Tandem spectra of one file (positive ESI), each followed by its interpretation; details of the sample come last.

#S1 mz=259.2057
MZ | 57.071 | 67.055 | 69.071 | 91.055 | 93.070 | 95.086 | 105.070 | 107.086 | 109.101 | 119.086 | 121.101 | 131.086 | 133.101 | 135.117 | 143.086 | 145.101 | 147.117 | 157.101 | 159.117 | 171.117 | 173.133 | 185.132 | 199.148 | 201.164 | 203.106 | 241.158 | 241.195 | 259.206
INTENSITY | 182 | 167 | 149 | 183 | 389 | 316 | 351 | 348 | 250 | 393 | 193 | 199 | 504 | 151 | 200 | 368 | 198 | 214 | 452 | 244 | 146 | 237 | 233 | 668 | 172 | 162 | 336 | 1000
label | C4H9+ | C5H7+ | C5H9+ | C7H7+ | C7H9+ | C7H11+ | C8H9+ | C8H11+ | C8H13+ | C9H11+ | C9H13+ | C10H11+ | C10H13+ | C10H15+ | C11H11+ | C11H13+ | C11H15+ | C12H13+ | C12H15+ | C13H15+ (C5H12O lost) | C13H17+ (C5H10O lost) | C14H17+ (C4H10O lost) | C15H19+ (C3H8O lost) | C15H21+ (C3H6O lost) | - | - | C18H25+ (H2O lost) | precursor
Identity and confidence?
The ion is C18H27O+. CE 27.5.

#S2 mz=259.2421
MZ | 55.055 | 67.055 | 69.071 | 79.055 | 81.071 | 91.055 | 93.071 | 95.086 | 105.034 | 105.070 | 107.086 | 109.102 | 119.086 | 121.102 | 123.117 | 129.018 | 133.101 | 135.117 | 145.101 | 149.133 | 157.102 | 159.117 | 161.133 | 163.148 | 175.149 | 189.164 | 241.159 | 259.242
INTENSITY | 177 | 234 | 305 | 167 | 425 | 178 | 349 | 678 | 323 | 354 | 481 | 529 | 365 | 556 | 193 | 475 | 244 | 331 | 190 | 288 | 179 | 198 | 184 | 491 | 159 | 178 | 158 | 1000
label | C4H7+ | C5H7+ | C5H9+ | C6H7+ | C6H9+ | C7H7+ | C7H9+ | C7H11+ | - | C8H9+ | C8H11+ | C8H13+ | C9H11+ | C9H13+ | C9H15+ | - | C10H13+ | C10H15+ | C11H13+ | C11H17+ | - | C12H15+ | C12H17+ (C7H14 lost) | C12H19+ (C7H12 lost) | C13H19+ (C6H12 lost) | C14H21+ (C5H10 lost) | - | precursor
What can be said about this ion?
The ion is C19H31+. CE 27.5.

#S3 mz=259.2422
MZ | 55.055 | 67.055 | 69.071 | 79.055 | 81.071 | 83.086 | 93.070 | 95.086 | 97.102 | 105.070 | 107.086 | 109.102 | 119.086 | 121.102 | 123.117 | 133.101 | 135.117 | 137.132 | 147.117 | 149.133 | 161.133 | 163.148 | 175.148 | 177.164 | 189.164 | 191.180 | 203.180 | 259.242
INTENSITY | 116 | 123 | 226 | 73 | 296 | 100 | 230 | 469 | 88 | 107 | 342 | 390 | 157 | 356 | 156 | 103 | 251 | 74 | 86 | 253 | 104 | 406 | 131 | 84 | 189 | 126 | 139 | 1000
label | C4H7+ | C5H7+ | C5H9+ | C6H7+ | C6H9+ | C6H11+ | C7H9+ | C7H11+ | C7H13+ | C8H9+ | C8H11+ | C8H13+ | C9H11+ | C9H13+ | C9H15+ | C10H13+ | C10H15+ | C10H17+ | C11H15+ | C11H17+ | C12H17+ (C7H14 lost) | C12H19+ (C7H12 lost) | C13H19+ (C6H12 lost) | C13H21+ (C6H10 lost) | C14H21+ (C5H10 lost) | C14H23+ (C5H8 lost) | C15H23+ (C4H8 lost) | precursor
Which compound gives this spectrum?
The ion is C19H31+. CE 27.5.

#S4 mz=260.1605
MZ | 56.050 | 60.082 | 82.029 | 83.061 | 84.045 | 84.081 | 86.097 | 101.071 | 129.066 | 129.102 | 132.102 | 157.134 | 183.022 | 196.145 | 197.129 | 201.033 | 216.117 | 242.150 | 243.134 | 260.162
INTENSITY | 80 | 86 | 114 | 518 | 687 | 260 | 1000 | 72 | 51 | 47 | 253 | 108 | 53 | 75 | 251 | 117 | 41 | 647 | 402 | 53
label | C3H6N+ | C3H10N+ | C4H4NO+ | C4H7N2+ | C4H6NO+ | C5H10N+ | C5H12N+ | C4H9N2O+ | C5H9N2O2+ | C6H13N2O+ | C6H14NO2+ | C8H17N2O+ | - | C10H18N3O+ (CH2O2 + H2O lost) | C10H17N2O2+ (CH5NO2 lost) | - | - | C11H20N3O3+ (H2O lost) | C11H19N2O4+ (NH3 lost) | precursor
What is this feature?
C11H22N3O4+; most likely C11H21N3O4 as [M+H]+. No structure assigned. Likely class: Carboxylic acids and derivatives. CE 27.5.
Chance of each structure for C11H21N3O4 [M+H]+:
- Gln-Ile, CCC(C)C(NC(=O)C(N)CCC(N)=O)C(=O)O: 0.10
- Gln-Leu, CC(C)CC(NC(=O)C(N)CCC(N)=O)C(=O)O: 0.06
- none of these: 0.84

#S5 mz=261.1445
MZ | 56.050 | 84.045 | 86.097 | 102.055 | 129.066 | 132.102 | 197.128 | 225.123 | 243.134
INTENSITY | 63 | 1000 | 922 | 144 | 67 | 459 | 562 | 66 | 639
label | C3H6N+ | C4H6NO+ | C5H12N+ | C4H8NO2+ | C5H9N2O2+ | C6H14NO2+ | C10H17N2O2+ (CH2O2 + H2O lost) | C11H17N2O3+ (2 H2O lost) | C11H19N2O4+ (H2O lost)
What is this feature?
C11H21N2O5+; most likely C11H20N2O5 as [M+H]+. No structure assigned. Likely class: Carboxylic acids and derivatives. CE 27.5.
Chance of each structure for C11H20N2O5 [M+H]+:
- glutamylisoleucine, CCC(C)C(NC(=O)C(N)CCC(=O)O)C(=O)O: 0.43
- Glu-Leu, CC(C)CC(NC(=O)C(N)CCC(=O)O)C(=O)O: 0.03
- gamma-Glu-Ile, CCC(C)C(NC(=O)CCC(N)C(=O)O)C(=O)O: 0.03
- none of these: 0.51

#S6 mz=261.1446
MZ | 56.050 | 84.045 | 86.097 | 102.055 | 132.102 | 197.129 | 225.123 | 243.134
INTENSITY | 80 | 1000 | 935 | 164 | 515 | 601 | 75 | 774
label | C3H6N+ | C4H6NO+ | C5H12N+ | C4H8NO2+ | C6H14NO2+ | C10H17N2O2+ (CH2O2 + H2O lost) | C11H17N2O3+ (2 H2O lost) | C11H19N2O4+ (H2O lost)
What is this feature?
C11H21N2O5+; most likely C11H20N2O5 as [M+H]+. No structure assigned. CE 27.5.
Chance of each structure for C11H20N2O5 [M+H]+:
- glutamylisoleucine, CCC(C)C(NC(=O)C(N)CCC(=O)O)C(=O)O: 0.43
- Glu-Leu, CC(C)CC(NC(=O)C(N)CCC(=O)O)C(=O)O: 0.03
- gamma-Glu-Ile, CCC(C)C(NC(=O)CCC(N)C(=O)O)C(=O)O: 0.03
- none of these: 0.51

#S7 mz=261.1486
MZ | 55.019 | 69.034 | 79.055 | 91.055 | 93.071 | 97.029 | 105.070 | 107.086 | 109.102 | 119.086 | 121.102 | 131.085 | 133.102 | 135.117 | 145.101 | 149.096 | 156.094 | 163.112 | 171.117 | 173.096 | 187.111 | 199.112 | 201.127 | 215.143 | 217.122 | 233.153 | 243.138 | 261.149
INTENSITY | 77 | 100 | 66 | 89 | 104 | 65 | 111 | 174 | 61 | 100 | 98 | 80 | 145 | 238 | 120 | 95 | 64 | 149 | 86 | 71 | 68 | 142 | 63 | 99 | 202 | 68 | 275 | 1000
label | C3H3O+ | C4H5O+ | C6H7+ | C7H7+ | C7H9+ | C5H5O2+ | C8H9+ | C8H11+ | C8H13+ | C9H11+ | C9H13+ | C10H11+ | C10H13+ | C10H15+ | C11H13+ | C10H13O+ | C12H12+• | C11H15O+ (C5H6O2 lost) | C13H15+ (C3H6O3 lost) | C12H13O+ (C4H8O2 lost) | C13H15O+ (C3H6O2 lost) | C14H15O+ (C2H6O2 lost) | C14H17O+ (C2H4O2 lost) | C15H19O+ (CH2O2 lost) | C14H17O2+ (C2H4O lost) | C15H21O2+ (CO lost) | C16H19O2+ (H2O lost) | precursor
Best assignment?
The ion is C16H21O3+. CE 27.5.

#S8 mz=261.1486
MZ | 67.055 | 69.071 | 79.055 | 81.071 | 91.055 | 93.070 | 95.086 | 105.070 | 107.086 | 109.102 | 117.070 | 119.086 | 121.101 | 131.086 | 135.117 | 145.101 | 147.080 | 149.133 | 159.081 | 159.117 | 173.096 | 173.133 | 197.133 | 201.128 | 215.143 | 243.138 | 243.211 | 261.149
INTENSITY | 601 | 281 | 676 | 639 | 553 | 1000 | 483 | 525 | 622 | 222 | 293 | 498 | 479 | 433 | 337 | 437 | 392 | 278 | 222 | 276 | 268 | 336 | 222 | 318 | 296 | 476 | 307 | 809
label | C5H7+ | C5H9+ | C6H7+ | C6H9+ | C7H7+ | C7H9+ | C7H11+ | C8H9+ | C8H11+ | C8H13+ | C9H9+ | C9H11+ | C9H13+ | C10H11+ | C10H15+ | C11H13+ | C10H11O+ | C11H17+ | C11H11O+ | C12H15+ | C12H13O+ (C4H8O2 lost) | C13H17+ (C3H4O3 lost) | C15H17+ (CH2O2 + H2O lost) | C14H17O+ (C2H4O2 lost) | C15H19O+ (CH2O2 lost) | C16H19O2+ (H2O lost) | - | precursor
Best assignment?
The ion is C16H21O3+. CE 27.5.

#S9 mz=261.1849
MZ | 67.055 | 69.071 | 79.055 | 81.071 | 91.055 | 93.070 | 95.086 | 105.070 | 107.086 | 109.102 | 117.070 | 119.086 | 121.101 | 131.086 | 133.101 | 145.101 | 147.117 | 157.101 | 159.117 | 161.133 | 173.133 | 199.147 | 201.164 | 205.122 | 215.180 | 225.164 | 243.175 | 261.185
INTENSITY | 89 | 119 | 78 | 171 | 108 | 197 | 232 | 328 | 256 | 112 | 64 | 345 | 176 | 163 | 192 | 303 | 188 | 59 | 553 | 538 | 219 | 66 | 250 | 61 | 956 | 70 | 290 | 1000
label | C5H7+ | C5H9+ | C6H7+ | C6H9+ | C7H7+ | C7H9+ | C7H11+ | C8H9+ | C8H11+ | C8H13+ | C9H9+ | C9H11+ | C9H13+ | C10H11+ | C10H13+ | C11H13+ | C11H15+ | C12H13+ | C12H15+ | C12H17+ | C13H17+ (C4H8O2 lost) | - | C15H21+ (C2H4O2 lost) | - | C16H23+ (CH2O2 lost) | C17H21+ (2 H2O lost) | C17H23O+ (H2O lost) | precursor
Which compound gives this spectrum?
Level 3: related to the [M+H]+ ion of Dihydrotestosterone, CC12CCC3C(CCC4CC(=O)CCC43C)C1CCC2O, with -C2H6 (-30.0470 Da). (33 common, 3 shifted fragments) So [M+H]+ of C17H24O2. The formula is firmer than the structure. CE 27.5.

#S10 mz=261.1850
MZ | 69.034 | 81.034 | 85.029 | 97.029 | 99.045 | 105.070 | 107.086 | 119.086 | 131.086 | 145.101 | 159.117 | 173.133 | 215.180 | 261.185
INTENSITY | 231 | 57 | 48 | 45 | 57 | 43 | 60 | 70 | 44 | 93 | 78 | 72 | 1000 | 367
label | C4H5O+ | C5H5O+ | C4H5O2+ | C5H5O2+ | C5H7O2+ | C8H9+ | C8H11+ | C9H11+ | C10H11+ | C11H13+ | C12H15+ | C13H17+ (C4H8O2 lost) | C16H23+ (CH2O2 lost) | precursor
Identity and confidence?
The ion is C17H25O2+. CE 27.5.

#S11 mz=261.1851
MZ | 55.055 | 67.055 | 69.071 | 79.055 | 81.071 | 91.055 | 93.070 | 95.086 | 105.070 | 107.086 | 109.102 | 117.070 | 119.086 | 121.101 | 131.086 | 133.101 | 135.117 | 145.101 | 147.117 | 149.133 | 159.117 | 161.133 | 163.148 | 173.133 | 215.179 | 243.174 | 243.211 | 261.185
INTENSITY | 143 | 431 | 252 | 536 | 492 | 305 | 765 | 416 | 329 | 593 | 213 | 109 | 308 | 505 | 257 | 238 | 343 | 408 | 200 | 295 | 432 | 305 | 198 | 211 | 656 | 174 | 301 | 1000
label | C4H7+ | C5H7+ | C5H9+ | C6H7+ | C6H9+ | C7H7+ | C7H9+ | C7H11+ | C8H9+ | C8H11+ | C8H13+ | C9H9+ | C9H11+ | C9H13+ | C10H11+ | C10H13+ | C10H15+ | C11H13+ | C11H15+ | C11H17+ | C12H15+ | C12H17+ | - | C13H17+ (C4H8O2 lost) | C16H23+ (CH2O2 lost) | C17H23O+ (H2O lost) | - | precursor
Which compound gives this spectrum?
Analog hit: Dihydrotestosterone | CC12CCC3C(CCC4CC(=O)CCC43C)C1CCC2O | [M+H]+ | delta -30.0470 | -C2H6. (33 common, 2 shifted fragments) So [M+H]+ of C17H24O2. The link is tentative. CE 27.5.

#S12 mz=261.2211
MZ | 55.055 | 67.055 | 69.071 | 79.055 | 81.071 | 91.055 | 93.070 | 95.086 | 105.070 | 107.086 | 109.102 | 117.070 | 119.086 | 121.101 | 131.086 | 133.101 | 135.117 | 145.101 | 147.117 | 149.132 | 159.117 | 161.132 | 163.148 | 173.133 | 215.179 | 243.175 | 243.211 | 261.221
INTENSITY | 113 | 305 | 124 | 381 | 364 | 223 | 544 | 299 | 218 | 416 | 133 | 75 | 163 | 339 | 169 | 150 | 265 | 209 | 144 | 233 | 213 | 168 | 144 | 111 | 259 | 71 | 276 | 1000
label | C4H7+ | C5H7+ | C5H9+ | C6H7+ | C6H9+ | C7H7+ | C7H9+ | C7H11+ | C8H9+ | C8H11+ | C8H13+ | C9H9+ | C9H11+ | C9H13+ | C10H11+ | C10H13+ | C10H15+ | C11H13+ | C11H15+ | C11H17+ | C12H15+ | C12H17+ | C12H19+ (C6H10O lost) | C13H17+ (C5H12O lost) | C16H23+ (C2H6O lost) | - | C18H27+ (H2O lost) | precursor
What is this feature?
The ion is C18H29O+. CE 27.5.

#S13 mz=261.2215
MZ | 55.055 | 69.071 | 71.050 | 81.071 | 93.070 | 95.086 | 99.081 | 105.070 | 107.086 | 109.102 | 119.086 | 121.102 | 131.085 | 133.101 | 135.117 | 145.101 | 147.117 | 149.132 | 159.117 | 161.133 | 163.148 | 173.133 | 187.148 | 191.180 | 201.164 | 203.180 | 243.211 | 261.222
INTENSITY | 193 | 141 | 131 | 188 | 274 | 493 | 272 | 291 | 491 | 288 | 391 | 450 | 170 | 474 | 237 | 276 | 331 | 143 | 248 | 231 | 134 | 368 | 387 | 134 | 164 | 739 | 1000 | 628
label | C4H7+ | C5H9+ | C4H7O+ | C6H9+ | C7H9+ | C7H11+ | C6H11O+ | C8H9+ | C8H11+ | C8H13+ | C9H11+ | C9H13+ | C10H11+ | C10H13+ | C10H15+ | C11H13+ | C11H15+ | C11H17+ | C12H15+ | C12H17+ | C12H19+ (C6H10O lost) | C13H17+ (C5H12O lost) | C14H19+ (C4H10O lost) | C14H23+ (C4H6O lost) | C15H21+ (C3H8O lost) | C15H23+ (C3H6O lost) | C18H27+ (H2O lost) | precursor
Identity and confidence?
The ion is C18H29O+. CE 27.5.

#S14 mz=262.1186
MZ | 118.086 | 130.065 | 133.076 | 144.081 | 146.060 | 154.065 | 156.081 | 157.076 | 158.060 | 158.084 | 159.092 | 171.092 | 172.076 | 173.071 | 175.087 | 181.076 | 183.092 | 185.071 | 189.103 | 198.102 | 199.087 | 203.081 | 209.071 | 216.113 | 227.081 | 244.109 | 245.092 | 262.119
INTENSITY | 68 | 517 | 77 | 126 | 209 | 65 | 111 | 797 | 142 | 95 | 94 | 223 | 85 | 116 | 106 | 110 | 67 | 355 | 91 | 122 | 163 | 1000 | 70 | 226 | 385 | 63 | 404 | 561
label | C5H12NO2+ | C9H8N+ | C8H9N2+ | C10H10N+ | C9H8NO+ | C11H8N+ | C11H10N+ | C10H9N2+ | C10H8NO+ | - | C10H11N2+ | C11H11N2+ (C2H5NO3 lost) | C11H10NO+ (C2H6N2O2 lost) | C10H9N2O+ (C3H7NO2 lost) | C10H11N2O+ (C3H5NO2 lost) | C12H9N2+ (CH7NO3 lost) | C12H11N2+ (CH5NO3 lost) | C11H9N2O+ (C2H7NO2 lost) | C11H13N2O+ (C2H3NO2 lost) | C12H12N3+ (CH2O2 + H2O lost) | C12H11N2O+ (CH5NO2 lost) | C11H11N2O2+ (C2H5NO lost) | C13H9N2O+ (2 H2O + NH3 lost) | C12H14N3O+ (CH2O2 lost) | C13H11N2O2+ (H2O + NH3 lost) | C13H14N3O2+ (H2O lost) | C13H13N2O3+ (NH3 lost) | precursor
What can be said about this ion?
C13H16N3O3+; most likely C13H15N3O3 as [M+H]+. No structure assigned. CE 27.5.

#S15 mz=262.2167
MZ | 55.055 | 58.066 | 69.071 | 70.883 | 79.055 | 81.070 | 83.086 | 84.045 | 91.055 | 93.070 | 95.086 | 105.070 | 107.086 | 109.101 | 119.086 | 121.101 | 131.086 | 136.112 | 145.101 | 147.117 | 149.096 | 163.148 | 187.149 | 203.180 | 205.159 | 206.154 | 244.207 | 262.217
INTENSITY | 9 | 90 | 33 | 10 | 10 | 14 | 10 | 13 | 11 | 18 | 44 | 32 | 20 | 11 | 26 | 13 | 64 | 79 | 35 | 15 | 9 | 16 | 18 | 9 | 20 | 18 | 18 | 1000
label | C4H7+ | C3H8N+ | C5H9+ | - | C6H7+ | C6H9+ | C6H11+ | C4H6NO+ | C7H7+ | C7H9+ | C7H11+ | C8H9+ | C8H11+ | C8H13+ | C9H11+ | C9H13+ | C10H11+ | C9H14N+ | C11H13+ | C11H15+ | C10H13O+ | C12H19+ (C5H9NO lost) | C14H19+ (C3H9NO lost) | C15H23+ (C2H5NO lost) | C14H21O+ (C3H7N lost) | C13H20NO+ (C4H8 lost) | C17H26N+ (H2O lost) | precursor
Identity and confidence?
The ion is C17H28NO+. CE 27.5.

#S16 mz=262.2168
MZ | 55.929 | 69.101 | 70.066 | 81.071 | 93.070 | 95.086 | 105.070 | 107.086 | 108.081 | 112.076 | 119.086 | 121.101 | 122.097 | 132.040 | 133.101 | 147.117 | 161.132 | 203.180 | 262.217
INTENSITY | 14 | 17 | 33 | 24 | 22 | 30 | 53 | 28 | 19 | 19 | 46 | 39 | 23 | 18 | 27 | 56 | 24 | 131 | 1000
label | - | - | C4H8N+ | C6H9+ | C7H9+ | C7H11+ | C8H9+ | C8H11+ | C7H10N+ | C6H10NO+ | C9H11+ | C9H13+ | C8H12N+ | - | C10H13+ | C11H15+ | C12H17+ | C15H23+ (C2H5NO lost) | precursor
Which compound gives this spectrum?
The ion is C17H28NO+. CE 27.5.

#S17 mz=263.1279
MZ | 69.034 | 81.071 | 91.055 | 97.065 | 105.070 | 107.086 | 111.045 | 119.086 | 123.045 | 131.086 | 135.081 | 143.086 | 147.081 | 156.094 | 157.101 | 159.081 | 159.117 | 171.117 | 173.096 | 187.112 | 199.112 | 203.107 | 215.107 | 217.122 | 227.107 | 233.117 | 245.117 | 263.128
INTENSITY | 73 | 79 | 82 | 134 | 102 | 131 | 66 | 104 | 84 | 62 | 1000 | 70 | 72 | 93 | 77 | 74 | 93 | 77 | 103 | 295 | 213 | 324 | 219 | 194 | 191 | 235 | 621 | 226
label | C4H5O+ | C6H9+ | C7H7+ | C6H9O+ | C8H9+ | C8H11+ | C6H7O2+ | C9H11+ | C7H7O2+ | C10H11+ | C9H11O+ | C11H11+ | C10H11O+ | - | C12H13+ | C11H11O+ | C12H15+ | C13H15+ (C2H4O4 lost) | C12H13O+ (C3H6O3 lost) | C13H15O+ (C2H4O3 lost) | C14H15O+ (CH2O2 + H2O lost) | C13H15O2+ (C2H4O2 lost) | C14H15O2+ (CH4O2 lost) | C14H17O2+ (CH2O2 lost) | C15H15O2+ (2 H2O lost) | C14H17O3+ (CH2O lost) | C15H17O3+ (H2O lost) | precursor
Best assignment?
The ion is C15H19O4+. CE 27.5.

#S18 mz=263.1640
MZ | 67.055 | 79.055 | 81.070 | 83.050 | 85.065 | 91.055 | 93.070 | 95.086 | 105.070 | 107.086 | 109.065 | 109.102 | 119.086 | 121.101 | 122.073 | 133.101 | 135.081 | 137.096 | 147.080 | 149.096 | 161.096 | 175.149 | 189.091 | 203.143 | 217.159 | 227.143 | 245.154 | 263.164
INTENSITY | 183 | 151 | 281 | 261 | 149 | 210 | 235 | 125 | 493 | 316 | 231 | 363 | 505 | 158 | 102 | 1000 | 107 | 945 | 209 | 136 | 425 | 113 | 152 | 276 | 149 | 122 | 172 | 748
label | C5H7+ | C6H7+ | C6H9+ | C5H7O+ | C5H9O+ | C7H7+ | C7H9+ | C7H11+ | C8H9+ | C8H11+ | C7H9O+ | C8H13+ | C9H11+ | C9H13+ | C8H10O+• | C10H13+ | C9H11O+ | C9H13O+ | C10H11O+ | C10H13O+ | C11H13O+ | C13H19+ (C3H4O3 lost) | C12H13O2+ (C4H10O lost) | C14H19O+ (C2H4O2 lost) | C15H21O+ (CH2O2 lost) | C16H19O+ (2 H2O lost) | C16H21O2+ (H2O lost) | precursor
Annotation?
The ion is C16H23O3+. CE 27.5.

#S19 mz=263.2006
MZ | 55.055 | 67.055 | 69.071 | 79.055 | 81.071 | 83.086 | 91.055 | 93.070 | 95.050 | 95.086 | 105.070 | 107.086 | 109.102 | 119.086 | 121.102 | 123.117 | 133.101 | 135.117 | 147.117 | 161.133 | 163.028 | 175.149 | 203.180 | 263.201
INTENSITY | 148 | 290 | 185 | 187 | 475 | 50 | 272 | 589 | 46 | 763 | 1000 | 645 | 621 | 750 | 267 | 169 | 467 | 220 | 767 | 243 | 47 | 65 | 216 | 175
label | C4H7+ | C5H7+ | C5H9+ | C6H7+ | C6H9+ | C6H11+ | C7H7+ | C7H9+ | C6H7O+ | C7H11+ | C8H9+ | C8H11+ | C8H13+ | C9H11+ | C9H13+ | C9H15+ | C10H13+ | C10H15+ | C11H15+ | C12H17+ | - | C13H19+ (C4H8O2 lost) | C15H23+ (C2H4O2 lost) | precursor
What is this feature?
The ion is C17H27O2+. Likely class: Prenol lipids. CE 27.5.

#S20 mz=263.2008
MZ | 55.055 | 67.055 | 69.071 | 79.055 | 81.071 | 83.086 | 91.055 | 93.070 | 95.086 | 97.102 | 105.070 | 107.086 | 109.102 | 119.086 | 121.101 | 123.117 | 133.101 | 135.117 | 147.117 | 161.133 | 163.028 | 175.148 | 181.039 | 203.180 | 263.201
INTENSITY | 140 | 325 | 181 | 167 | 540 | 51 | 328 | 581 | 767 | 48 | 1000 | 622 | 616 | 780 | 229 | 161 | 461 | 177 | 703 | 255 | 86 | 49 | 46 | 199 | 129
label | C4H7+ | C5H7+ | C5H9+ | C6H7+ | C6H9+ | C6H11+ | C7H7+ | C7H9+ | C7H11+ | C7H13+ | C8H9+ | C8H11+ | C8H13+ | C9H11+ | C9H13+ | C9H15+ | C10H13+ | C10H15+ | C11H15+ | C12H17+ | - | C13H19+ (C4H8O2 lost) | - | C15H23+ (C2H4O2 lost) | precursor
What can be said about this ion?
The ion is C17H27O2+. CE 27.5.

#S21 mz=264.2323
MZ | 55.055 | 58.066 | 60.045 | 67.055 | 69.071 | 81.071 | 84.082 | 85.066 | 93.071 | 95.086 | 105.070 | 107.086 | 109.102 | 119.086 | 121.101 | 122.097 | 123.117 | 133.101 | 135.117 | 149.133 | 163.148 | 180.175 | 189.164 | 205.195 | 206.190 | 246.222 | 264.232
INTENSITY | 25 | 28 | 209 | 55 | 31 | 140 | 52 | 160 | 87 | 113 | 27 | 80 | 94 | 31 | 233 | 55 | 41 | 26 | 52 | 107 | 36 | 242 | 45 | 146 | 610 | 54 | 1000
label | C4H7+ | C3H8N+ | C2H6NO+ | C5H7+ | C5H9+ | C6H9+ | C5H10N+ | C5H9O+ | C7H9+ | C7H11+ | C8H9+ | C8H11+ | C8H13+ | C9H11+ | C9H13+ | C8H12N+ | C9H15+ | C10H13+ | C10H15+ | C11H17+ | C12H19+ | C12H22N+ (C5H8O lost) | C14H21+ (C3H9NO lost) | C15H25+ (C2H5NO lost) | C14H24N+ (C3H6O lost) | C17H28N+ (H2O lost) | precursor
What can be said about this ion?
The ion is best explained as C17H30NO+. CE 27.5.

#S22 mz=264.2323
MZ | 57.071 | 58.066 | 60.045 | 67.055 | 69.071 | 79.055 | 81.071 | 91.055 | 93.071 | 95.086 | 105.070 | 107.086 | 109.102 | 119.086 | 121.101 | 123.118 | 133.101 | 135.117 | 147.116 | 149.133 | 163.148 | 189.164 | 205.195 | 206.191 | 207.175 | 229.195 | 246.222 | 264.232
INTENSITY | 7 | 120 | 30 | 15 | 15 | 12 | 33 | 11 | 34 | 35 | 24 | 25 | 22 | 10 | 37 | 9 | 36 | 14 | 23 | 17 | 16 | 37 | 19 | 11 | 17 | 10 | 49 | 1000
label | C4H9+ | C3H8N+ | C2H6NO+ | C5H7+ | C5H9+ | C6H7+ | C6H9+ | C7H7+ | C7H9+ | C7H11+ | C8H9+ | C8H11+ | C8H13+ | C9H11+ | C9H13+ | C9H15+ | C10H13+ | C10H15+ | C11H15+ | C11H17+ | C12H19+ | C14H21+ (C3H9NO lost) | C15H25+ (C2H5NO lost) | C14H24N+ (C3H6O lost) | C14H23O+ (C3H7N lost) | C17H25+ (H2O + NH3 lost) | C17H28N+ (H2O lost) | precursor
What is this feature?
The ion is C17H30NO+. CE 27.5.

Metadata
Organism listed for the study: Solidago canadensis
Acquired on: Q Exactive
Project: Reference metabolome of Solidago canadensis, several tissues, redundant spectra removed
